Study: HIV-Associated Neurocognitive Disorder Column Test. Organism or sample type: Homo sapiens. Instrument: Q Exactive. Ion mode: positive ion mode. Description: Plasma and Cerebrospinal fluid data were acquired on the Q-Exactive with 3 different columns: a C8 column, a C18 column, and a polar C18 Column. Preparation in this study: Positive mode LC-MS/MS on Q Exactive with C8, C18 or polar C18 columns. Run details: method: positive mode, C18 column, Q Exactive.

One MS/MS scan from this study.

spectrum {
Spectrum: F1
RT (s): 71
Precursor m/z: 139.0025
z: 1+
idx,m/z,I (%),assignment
1,68.9974,100,C3HO2+ (C3H2O2 lost)
2,111.0076,53,C5H3O3+ (CO lost)
3,113.9636,33,
4,72.9373,23,
5,131.9742,23,
6,56.9652,13,
7,90.9476,13,
8,115.9701,13,
9,129.0181,12,
10,108.9582,6,
}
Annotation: Ion formula C6H3O4+; adduct and structure open. Confidence 0.99.
Candidates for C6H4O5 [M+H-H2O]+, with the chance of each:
  0.04 4-hydroxy-6-oxopyran-3-carboxylic acid, O=C(O)c1coc(=O)cc1O
  0.04 2-hydroxy-6-oxopyran-4-carboxylic acid, O=C(O)c1cc(O)oc(=O)c1
  0.04 4-hydroxy-6-oxopyran-2-carboxylic acid, O=C(O)c1cc(O)cc(=O)o1
  0.88 other
